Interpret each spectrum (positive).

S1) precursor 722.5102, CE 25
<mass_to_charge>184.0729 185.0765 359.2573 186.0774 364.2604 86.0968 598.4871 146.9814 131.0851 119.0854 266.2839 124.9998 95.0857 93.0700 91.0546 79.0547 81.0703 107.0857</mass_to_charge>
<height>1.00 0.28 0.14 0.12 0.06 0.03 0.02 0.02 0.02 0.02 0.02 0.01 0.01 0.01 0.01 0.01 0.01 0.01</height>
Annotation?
Ion formula C41H73NO7P+; adduct and structure open. (p = 0.99). RT 581 s.
Peak assignments: m/z 364.2604 C18H39NO4P+; m/z 359.2573 C23H35O3+; m/z 184.0729 C5H15NO4P+

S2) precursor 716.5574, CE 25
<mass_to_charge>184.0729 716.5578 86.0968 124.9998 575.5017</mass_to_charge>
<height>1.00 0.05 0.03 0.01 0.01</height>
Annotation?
C40H79NO7P+; most likely C40H78NO7P as [M+H]+. No structure assigned. Class: Glycerophospholipids. (p = 0.95). RT 580 s.
Peak assignments: m/z 716.5578 precursor; m/z 184.0729 C5H15NO4P+

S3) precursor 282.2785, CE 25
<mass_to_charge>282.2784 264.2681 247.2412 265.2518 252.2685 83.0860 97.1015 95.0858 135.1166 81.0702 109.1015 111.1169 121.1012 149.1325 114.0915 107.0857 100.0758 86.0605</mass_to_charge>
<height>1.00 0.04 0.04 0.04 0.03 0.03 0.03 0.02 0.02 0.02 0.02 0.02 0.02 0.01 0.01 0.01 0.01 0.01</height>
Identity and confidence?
Ion formula C18H36NO+; adduct and structure open. Possibly formed in the source. (p = 1.00). RT 580 s.
Peak assignments: m/z 282.2784 precursor; m/z 264.2681 C18H34N+ (H2O lost); m/z 252.2685 C17H34N+ (CH2O lost); m/z 149.1325 C11H17+; m/z 135.1166 C10H15+; m/z 121.1012 C9H13+; m/z 114.0915 C6H12NO+; m/z 111.1169 C8H15+; m/z 109.1015 C8H13+; m/z 107.0857 C8H11+; m/z 100.0758 C5H10NO+; m/z 97.1015 C7H13+; m/z 95.0858 C7H11+; m/z 86.0605 C4H8NO+; m/z 83.0860 C6H11+; m/z 81.0702 C6H9+

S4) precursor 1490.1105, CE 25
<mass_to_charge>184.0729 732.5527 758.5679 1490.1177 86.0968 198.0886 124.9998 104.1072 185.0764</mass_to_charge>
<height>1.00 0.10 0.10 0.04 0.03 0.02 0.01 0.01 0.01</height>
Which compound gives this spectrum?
No annotation. RT 580 s.

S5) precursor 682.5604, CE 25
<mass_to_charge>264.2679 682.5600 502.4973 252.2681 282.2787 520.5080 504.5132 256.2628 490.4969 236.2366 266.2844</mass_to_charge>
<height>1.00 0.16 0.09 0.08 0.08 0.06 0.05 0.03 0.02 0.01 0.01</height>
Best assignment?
C40H76NO7+; most likely C40H77NO8 as [M+H-H2O]+. No structure assigned. (p = 0.99). RT 583 s.
Peak assignments: m/z 682.5600 precursor; m/z 520.5080 C34H66NO2+; m/z 504.5132 C34H66NO+; m/z 502.4973 C34H64NO+; m/z 282.2787 C18H36NO+; m/z 264.2679 C18H34N+; m/z 252.2681 C17H34N+

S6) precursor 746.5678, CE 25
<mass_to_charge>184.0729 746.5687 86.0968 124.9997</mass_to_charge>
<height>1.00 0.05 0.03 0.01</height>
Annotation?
C41H81NO8P+; most likely C41H80NO8P as [M+H]+. No structure assigned. (p = 0.92). RT 583 s.
Peak assignments: m/z 746.5687 precursor; m/z 184.0729 C5H15NO4P+

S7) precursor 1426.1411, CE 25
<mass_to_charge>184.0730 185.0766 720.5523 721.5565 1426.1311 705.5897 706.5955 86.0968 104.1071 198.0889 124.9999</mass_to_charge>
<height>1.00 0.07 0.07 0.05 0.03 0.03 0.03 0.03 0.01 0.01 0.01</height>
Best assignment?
Not annotated. RT 579 s.

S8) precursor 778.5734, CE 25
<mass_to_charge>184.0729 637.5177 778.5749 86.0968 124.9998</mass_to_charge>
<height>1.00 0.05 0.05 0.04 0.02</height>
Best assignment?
Tentative composition C45H81NO7P+. RT 582 s.
Peak assignments: m/z 778.5749 precursor; m/z 184.0729 C5H15NO4P+

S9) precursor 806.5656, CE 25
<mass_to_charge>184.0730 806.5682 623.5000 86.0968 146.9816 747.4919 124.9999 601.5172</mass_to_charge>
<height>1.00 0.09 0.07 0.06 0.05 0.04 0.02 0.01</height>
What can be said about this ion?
C46H81NO8P+; most likely C46H80NO8P as [M+H]+. No structure assigned. (p = 0.92). RT 578 s.
Peak assignments: m/z 806.5682 precursor; m/z 623.5000 C34H72O7P+; m/z 184.0730 C5H15NO4P+; m/z 86.0968 C5H12N+

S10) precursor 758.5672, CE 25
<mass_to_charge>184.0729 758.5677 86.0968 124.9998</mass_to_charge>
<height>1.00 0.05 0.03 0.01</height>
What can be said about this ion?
[M+H]+ of PC 34:2, C42H80NO8P. (p = 0.99). RT 578 s.
Peak assignments: m/z 758.5677 precursor; m/z 184.0729 C5H15NO4P+

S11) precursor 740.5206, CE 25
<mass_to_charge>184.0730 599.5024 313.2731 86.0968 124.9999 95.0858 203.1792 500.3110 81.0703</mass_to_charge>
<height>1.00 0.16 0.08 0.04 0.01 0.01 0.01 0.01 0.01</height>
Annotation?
Ion formula C41H75NO8P+; adduct and structure open. (p = 1.00). RT 581 s.
Peak assignments: m/z 599.5024 C39H67O4+; m/z 313.2731 C19H37O3+; m/z 184.0730 C5H15NO4P+

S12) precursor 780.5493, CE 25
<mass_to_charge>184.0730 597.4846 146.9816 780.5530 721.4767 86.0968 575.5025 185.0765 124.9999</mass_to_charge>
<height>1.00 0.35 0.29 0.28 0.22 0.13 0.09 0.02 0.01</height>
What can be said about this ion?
Ion formula C42H80NNaO8P+; adduct and structure open. (p = 0.99). RT 583 s.
Peak assignments: m/z 780.5530 precursor; m/z 721.4767 C39H71NaO8P+ (C3H9N lost); m/z 146.9816 C2H5NaO4P+; m/z 86.0968 C5H12N+

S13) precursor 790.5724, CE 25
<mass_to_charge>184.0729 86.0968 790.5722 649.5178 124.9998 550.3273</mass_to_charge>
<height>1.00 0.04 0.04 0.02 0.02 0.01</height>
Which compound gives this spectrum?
Level 3: PC O-38:7 | C46H80NO7P | [M+H]+. RT 583 s.
Peak assignments: m/z 790.5722 precursor; m/z 184.0729 C5H15NO4P+; m/z 86.0968 C5H12N+

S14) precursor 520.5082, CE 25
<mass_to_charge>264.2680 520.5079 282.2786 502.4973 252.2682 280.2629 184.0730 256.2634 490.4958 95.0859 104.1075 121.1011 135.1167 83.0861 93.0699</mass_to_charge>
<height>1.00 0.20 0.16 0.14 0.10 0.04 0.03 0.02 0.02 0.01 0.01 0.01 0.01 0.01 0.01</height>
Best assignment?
ceramide; Cer 18:1;O2/16:0; C34H67NO3; [M+H-H2O]+. RT 583 s.
Peak assignments: m/z 520.5079 precursor; m/z 502.4973 C34H64NO+ (H2O lost); m/z 282.2786 C18H36NO+; m/z 280.2629 C18H34NO+; m/z 264.2680 C18H34N+; m/z 252.2682 C17H34N+

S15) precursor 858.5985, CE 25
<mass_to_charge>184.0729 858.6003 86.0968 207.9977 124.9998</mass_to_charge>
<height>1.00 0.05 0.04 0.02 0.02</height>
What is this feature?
C50H85NO8P+; most likely C50H84NO8P as [M+H]+. No structure assigned. Class: Glycerophospholipids. (p = 0.98). RT 582 s.
Peak assignments: m/z 858.6003 precursor; m/z 184.0729 C5H15NO4P+; m/z 86.0968 C5H12N+

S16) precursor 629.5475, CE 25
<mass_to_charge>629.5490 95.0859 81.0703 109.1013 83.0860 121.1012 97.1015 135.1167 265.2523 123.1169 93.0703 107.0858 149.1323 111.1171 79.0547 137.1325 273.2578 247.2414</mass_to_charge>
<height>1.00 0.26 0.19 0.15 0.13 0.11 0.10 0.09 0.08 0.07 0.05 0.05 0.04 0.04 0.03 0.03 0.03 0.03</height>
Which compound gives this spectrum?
Tentative composition C41H73O4+. RT 579 s.
Peak assignments: m/z 629.5490 precursor; m/z 273.2578 C20H33+; m/z 265.2523 C18H33O+; m/z 247.2414 C18H31+; m/z 149.1323 C11H17+; m/z 137.1325 C10H17+; m/z 135.1167 C10H15+; m/z 123.1169 C9H15+; m/z 121.1012 C9H13+; m/z 111.1171 C8H15+; m/z 109.1013 C8H13+; m/z 107.0858 C8H11+; m/z 97.1015 C7H13+; m/z 95.0859 C7H11+; m/z 93.0703 C7H9+; m/z 83.0860 C6H11+; m/z 81.0703 C6H9+; m/z 79.0547 C6H7+

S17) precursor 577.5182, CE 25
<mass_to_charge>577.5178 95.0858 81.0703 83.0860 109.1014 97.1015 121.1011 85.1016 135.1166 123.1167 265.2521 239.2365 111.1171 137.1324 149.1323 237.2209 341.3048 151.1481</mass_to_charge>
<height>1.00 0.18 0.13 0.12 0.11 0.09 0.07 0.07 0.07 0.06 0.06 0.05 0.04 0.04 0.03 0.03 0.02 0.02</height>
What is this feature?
Ion formula C37H69O4+; adduct and structure open. (p = 1.00). RT 579 s.
Peak assignments: m/z 577.5178 precursor; m/z 341.3048 C21H41O3+; m/z 265.2521 C18H33O+; m/z 239.2365 C16H31O+; m/z 237.2209 C16H29O+; m/z 151.1481 C11H19+; m/z 149.1323 C11H17+; m/z 137.1324 C10H17+; m/z 135.1166 C10H15+; m/z 123.1167 C9H15+; m/z 121.1011 C9H13+; m/z 111.1171 C8H15+; m/z 109.1014 C8H13+; m/z 97.1015 C7H13+; m/z 95.0858 C7H11+; m/z 85.1016 C6H13+; m/z 83.0860 C6H11+; m/z 81.0703 C6H9+

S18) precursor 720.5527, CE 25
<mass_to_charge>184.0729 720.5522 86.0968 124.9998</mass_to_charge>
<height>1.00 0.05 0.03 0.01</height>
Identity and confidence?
Ion formula C39H79NO8P+; adduct and structure open. (p = 1.00). RT 583 s.
Peak assignments: m/z 720.5522 precursor; m/z 184.0729 C5H15NO4P+

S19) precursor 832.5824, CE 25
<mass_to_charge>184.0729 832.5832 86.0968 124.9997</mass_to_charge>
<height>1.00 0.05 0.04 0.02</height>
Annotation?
C48H83NO8P+; most likely C48H82NO8P as [M+H]+. No structure assigned. Class: Glycerophospholipids. (p = 0.99). RT 578 s.
Peak assignments: m/z 832.5832 precursor; m/z 184.0729 C5H15NO4P+

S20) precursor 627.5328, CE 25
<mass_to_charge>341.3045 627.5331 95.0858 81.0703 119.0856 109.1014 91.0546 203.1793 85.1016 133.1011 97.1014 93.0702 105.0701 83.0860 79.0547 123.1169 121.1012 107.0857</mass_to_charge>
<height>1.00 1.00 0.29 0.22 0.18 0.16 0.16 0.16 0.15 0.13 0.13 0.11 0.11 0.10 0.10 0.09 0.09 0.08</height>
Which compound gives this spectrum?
Ion formula C41H71O4+; adduct and structure open. (p = 0.96). RT 580 s.
Peak assignments: m/z 627.5331 precursor; m/z 341.3045 C21H41O3+; m/z 203.1793 C15H23+; m/z 133.1011 C10H13+; m/z 123.1169 C9H15+; m/z 121.1012 C9H13+; m/z 119.0856 C9H11+; m/z 109.1014 C8H13+; m/z 107.0857 C8H11+; m/z 105.0701 C8H9+; m/z 97.1014 C7H13+; m/z 95.0858 C7H11+; m/z 93.0702 C7H9+; m/z 91.0546 C7H7+; m/z 85.1016 C6H13+; m/z 83.0860 C6H11+; m/z 81.0703 C6H9+; m/z 79.0547 C6H7+

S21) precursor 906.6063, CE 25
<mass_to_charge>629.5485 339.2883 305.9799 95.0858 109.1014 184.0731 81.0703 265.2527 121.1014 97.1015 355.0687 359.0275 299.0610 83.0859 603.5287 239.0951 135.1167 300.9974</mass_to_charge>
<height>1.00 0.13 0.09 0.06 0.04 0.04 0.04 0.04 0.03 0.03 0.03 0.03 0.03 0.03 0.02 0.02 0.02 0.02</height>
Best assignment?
Fragments are those of a phosphatidylinositol. Mass fits PI 38:3, C47H85O13P, as [M+NH4]+. RT 583 s.
Peak assignments: m/z 109.1014 C8H13+; m/z 95.0858 C7H11+; m/z 81.0703 C6H9+

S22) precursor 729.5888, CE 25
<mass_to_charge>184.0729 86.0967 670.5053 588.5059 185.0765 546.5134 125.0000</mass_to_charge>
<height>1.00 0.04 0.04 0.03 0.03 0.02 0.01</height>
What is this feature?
SM 36:2;O2, C41H81N2O6P, [M+H]+; sphingomyelin by its class-specific fragments. Only the total of carbons and double bonds is known. RT 578 s.
Peak assignments: m/z 184.0729 C5H15NO4P+

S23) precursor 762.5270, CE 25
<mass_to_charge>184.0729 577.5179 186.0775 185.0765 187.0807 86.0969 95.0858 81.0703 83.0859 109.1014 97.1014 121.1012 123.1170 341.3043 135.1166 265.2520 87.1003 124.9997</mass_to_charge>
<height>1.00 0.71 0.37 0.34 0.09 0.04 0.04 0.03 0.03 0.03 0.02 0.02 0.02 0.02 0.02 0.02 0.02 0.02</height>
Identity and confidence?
[M+H]+ of PS 34:1, C40H76NO10P (rule-based lipid annotation). RT 579 s.
Peak assignments: m/z 577.5179 C37H69O4+

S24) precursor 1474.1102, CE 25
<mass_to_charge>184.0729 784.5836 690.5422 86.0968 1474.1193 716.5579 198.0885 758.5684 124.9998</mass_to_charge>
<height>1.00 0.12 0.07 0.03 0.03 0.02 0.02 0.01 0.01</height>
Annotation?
No confident match or formula. RT 583 s.

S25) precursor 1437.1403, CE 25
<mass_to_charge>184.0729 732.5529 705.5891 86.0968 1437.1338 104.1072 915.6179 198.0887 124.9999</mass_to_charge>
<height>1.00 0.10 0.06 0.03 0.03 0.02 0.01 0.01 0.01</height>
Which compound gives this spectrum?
Unknown. RT 578 s.

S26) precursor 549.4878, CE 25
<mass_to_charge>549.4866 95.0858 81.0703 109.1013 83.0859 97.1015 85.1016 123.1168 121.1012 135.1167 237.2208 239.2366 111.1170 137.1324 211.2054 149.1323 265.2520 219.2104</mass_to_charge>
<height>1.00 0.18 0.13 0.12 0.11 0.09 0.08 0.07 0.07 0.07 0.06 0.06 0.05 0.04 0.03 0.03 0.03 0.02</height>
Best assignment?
Ion formula C35H65O4+; adduct and structure open. (p = 1.00). RT 579 s.
Peak assignments: m/z 549.4866 precursor; m/z 265.2520 C18H33O+; m/z 239.2366 C16H31O+; m/z 237.2208 C16H29O+; m/z 219.2104 C16H27+; m/z 211.2054 C14H27O+; m/z 149.1323 C11H17+; m/z 137.1324 C10H17+; m/z 135.1167 C10H15+; m/z 123.1168 C9H15+; m/z 121.1012 C9H13+; m/z 111.1170 C8H15+; m/z 109.1013 C8H13+; m/z 97.1015 C7H13+; m/z 95.0858 C7H11+; m/z 85.1016 C6H13+; m/z 83.0859 C6H11+; m/z 81.0703 C6H9+

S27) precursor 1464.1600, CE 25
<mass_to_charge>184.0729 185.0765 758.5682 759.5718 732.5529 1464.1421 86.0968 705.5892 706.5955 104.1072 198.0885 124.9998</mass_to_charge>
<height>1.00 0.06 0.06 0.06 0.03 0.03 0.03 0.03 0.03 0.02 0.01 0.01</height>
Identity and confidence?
Unassigned. RT 579 s.

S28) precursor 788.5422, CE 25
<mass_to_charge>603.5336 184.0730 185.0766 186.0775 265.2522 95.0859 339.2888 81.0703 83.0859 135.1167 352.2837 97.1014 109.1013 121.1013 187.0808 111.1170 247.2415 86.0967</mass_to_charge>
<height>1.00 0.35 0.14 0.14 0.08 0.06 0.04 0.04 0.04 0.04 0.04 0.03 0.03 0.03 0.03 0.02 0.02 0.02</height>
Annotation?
Lipid: PS 36:2 (C42H78NO10P, [M+H]+). RT 579 s.
Peak assignments: m/z 603.5336 C39H71O4+; m/z 339.2888 C21H39O3+; m/z 265.2522 C18H33O+; m/z 95.0859 C7H11+; m/z 81.0703 C6H9+

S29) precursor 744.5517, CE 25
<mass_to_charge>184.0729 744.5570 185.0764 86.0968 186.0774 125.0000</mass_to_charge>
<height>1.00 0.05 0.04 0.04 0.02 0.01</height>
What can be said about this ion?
Ion formula C41H79NO8P+; adduct and structure open. Class: Glycerophospholipids. (p = 1.00). RT 578 s.
Peak assignments: m/z 744.5570 precursor; m/z 184.0729 C5H15NO4P+

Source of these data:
Species: Homo sapiens
Acquired on: ABI Sciex 6600 TripleTOF
Sample: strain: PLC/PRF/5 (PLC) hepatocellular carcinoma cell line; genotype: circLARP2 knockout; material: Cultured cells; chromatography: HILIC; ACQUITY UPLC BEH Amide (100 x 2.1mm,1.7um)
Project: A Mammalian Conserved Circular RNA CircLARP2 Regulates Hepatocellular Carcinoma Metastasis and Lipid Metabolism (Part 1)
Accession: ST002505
